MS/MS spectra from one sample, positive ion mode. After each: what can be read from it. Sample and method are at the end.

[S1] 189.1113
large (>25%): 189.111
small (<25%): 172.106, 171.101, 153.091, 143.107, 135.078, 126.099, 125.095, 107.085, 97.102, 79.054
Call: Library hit: Azelaic acid; C9H16O4; [M+H]+; O=C(O)CCCCCCCC(=O)O. In shorthand, FA 9:1;O2. Stereochemistry is not determined. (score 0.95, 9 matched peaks). Observed at 192 s.
Peaks: 189.111: C9H17O4+ precursor | 171.101: C9H15O3+ (loss of H2O) | 153.091: C9H13O2+ (loss of 2 H2O) | 125.095: C8H13O+ (loss of CH2O2 + H2O) | 107.085: C8H11+ (loss of CH6O4) | 97.102: C7H13+ (loss of C2H4O4)

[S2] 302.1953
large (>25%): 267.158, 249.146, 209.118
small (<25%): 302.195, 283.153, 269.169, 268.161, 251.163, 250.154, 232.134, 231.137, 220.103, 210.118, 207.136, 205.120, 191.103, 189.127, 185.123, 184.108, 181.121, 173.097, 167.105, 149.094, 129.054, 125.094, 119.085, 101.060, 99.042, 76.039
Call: Likely formula C15H24O5 ([M+NH4]+, ion C15H28NO5+). Observed at 194 s.
Peaks: 302.195: C15H28NO5+ precursor | 267.158: C15H23O4+ (loss of H2O + NH3) | 249.146: C15H21O3+ (loss of 2 H2O + NH3) | 231.137: C15H19O2+ (loss of H9NO3) | 209.118: C12H17O3+ (loss of C3H11NO2) | 189.127: C13H17O+ (loss of C2H11NO4) | 181.121: C11H17O2+ (loss of C4H11NO3)

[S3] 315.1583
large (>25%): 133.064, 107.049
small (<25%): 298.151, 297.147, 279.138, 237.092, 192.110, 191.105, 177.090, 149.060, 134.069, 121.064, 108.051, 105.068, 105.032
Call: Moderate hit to Platyphyllonol, O=C(CCc1ccc(O)cc1)CC(O)CCc1ccc(O)cc1; C19H22O4 as [M+H]+. The formula is firmer than the structure. (Phenylpropanoids and polyketides > Diarylheptanoids). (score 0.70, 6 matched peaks). Observed at 202 s.
Peaks: 133.064: C9H9O+ (loss of C10H14O3) | 121.064: C8H9O+ (loss of C11H14O3) | 107.049: C7H7O+ | 105.068: C8H9+

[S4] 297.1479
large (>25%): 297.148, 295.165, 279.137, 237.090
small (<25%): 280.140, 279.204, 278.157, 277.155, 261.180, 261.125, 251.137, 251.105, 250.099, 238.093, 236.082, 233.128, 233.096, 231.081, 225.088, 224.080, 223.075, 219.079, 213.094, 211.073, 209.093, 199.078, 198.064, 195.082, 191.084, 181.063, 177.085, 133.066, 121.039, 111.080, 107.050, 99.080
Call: Ion formula C19H21O3+; adduct and structure open. May be an in-source fragment. Observed at 207 s.
Peaks: 297.148: C19H21O3+ precursor | 279.137: C19H19O2+ (loss of H2O) | 261.125: C19H17O+ (loss of 2 H2O) | 251.105: C17H15O2+ (loss of C2H6O) | 237.090: C16H13O2+ (loss of C3H8O) | 233.096: C17H13O+ (loss of C2H8O2) | 223.075: C15H11O2+ (loss of C4H10O) | 219.079: C16H11O+ (loss of C3H10O2) | 211.073: C14H11O2+ (loss of C5H10O) | 191.084: C15H11+ (loss of C4H10O3) | 181.063: C13H9O+ (loss of C6H12O2) | 99.080: C6H11O+ (loss of C13H10O2)

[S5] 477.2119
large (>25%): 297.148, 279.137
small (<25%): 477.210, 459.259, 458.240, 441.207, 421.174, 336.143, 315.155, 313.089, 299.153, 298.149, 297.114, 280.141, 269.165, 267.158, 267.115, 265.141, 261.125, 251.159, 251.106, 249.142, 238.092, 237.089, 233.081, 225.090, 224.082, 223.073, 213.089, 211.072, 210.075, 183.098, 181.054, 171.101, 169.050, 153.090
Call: Likely formula C25H32O9 ([M+H]+, ion C25H33O9+). Observed at 209 s.
Peaks: 477.210: C25H33O9+ precursor | 315.155: C19H23O4+ (loss of C6H10O5) | 313.089: C14H17O8+ (loss of C11H16O) | 297.148: C19H21O3+ (loss of C6H12O6) | 279.137: C19H19O2+ (loss of C6H14O7) | 267.158: C15H23O4+ | 265.141: C15H21O4+ | 261.125: C19H17O+ | 251.106: C17H15O2+ | 237.089: C16H13O2+ | 233.081: C13H13O4+ | 225.090: C15H13O2+ | 223.073: C15H11O2+ | 213.089: C14H13O2+ | 171.101: C9H15O3+ | 169.050: C8H9O4+ | 153.090: C9H13O2+

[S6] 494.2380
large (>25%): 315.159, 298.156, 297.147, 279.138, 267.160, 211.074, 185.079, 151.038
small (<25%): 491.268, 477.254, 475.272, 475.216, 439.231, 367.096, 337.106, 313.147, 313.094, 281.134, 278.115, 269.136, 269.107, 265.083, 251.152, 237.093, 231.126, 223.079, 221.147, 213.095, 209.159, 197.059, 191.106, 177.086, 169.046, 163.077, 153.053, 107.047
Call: Ion formula C25H36NO9+; adduct and structure open. Observed at 209 s.
Peaks: 475.216: C25H33NO8+• | 439.231: C23H35O8+ (loss of C2HNO) | 315.159: C19H23O4+ (loss of C6H13NO5) | 313.147: C12H25O9+ (loss of C13H11N) | 298.156: C22H20N+ (loss of C3H16O9) | 297.147: C19H21O3+ (loss of C6H15NO6) | 278.115: C15H18O5+• | 269.136: C14H21O5+ | 265.083: C17H13O3+ | 223.079: C8H15O7+ | 213.095: C7H17O7+ | 211.074: C14H11O2+ | 197.059: C13H9O2+ | 191.106: C12H15O2+ | 185.079: C9H13O4+ | 153.053: C8H9O3+ | 151.038: C8H7O3+

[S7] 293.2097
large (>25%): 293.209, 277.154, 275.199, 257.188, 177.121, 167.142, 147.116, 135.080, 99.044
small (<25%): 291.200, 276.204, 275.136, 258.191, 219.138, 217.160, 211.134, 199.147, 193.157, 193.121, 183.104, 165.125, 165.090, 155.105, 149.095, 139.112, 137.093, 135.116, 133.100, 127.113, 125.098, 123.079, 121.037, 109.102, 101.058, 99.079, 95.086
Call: Ion formula C18H29O3+; adduct and structure open. Observed at 213 s.
Peaks: 293.209: C18H29O3+ precursor | 275.199: C18H27O2+ (loss of H2O) | 257.188: C18H25O+ (loss of 2 H2O) | 219.138: C14H19O2+ (loss of C4H10O) | 199.147: C15H19+ (loss of C3H10O3) | 193.157: C13H21O+ (loss of C5H8O2) | 193.121: C12H17O2+ (loss of C6H12O) | 167.142: C11H19O+ (loss of C7H10O2) | 165.090: C10H13O2+ (loss of C8H16O) | 155.105: C9H15O2+ (loss of C9H14O) | 149.095: C10H13O+ (loss of C8H16O2) | 147.116: C11H15+ (loss of C7H14O3) | 135.116: C10H15+ (loss of C8H14O3) | 135.080: C9H11O+ (loss of C9H18O2) | 133.100: C10H13+ (loss of C8H16O3) | 123.079: C8H11O+ (loss of C10H18O2) | 101.058: C5H9O2+ (loss of C13H20O) | 99.079: C6H11O+ (loss of C12H18O2) | 99.044: C5H7O2+ (loss of C13H22O)

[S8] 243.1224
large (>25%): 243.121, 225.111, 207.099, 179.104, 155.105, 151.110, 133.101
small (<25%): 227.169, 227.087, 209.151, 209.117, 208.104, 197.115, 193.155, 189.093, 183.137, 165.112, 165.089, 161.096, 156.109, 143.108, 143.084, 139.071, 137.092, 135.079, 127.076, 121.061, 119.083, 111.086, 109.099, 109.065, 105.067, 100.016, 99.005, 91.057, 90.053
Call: Ion formula C12H19O5+; adduct and structure open. Observed at 218 s.
Peaks: 243.121: C12H19O5+ precursor | 225.111: C12H17O4+ (loss of H2O) | 207.099: C12H15O3+ (loss of 2 H2O) | 197.115: C11H17O3+ (loss of CH2O2) | 165.089: C10H13O2+ (loss of C2H6O3) | 161.096: C11H13O+ (loss of CH6O4) | 155.105: C9H15O2+ (loss of C3H4O3) | 151.110: C10H15O+ (loss of C2H4O4) | 143.084: C11H11+ (loss of CH8O5) | 135.079: C9H11O+ (loss of C3H8O4) | 133.101: C10H13+ (loss of C2H6O5) | 109.065: C7H9O+ (loss of C5H10O4)

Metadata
Organism listed for the study: Homo sapiens
Instrument: maXis
Preparation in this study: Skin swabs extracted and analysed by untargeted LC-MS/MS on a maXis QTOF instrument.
Study design: Skin swabs from people with psoriasis and healthy volunteers were sampled at several body sites (leg, arm, back, hand) to map skin molecules. The design compares psoriasis with healthy skin and includes swab blanks, buffer blanks and QC mixes.
Title: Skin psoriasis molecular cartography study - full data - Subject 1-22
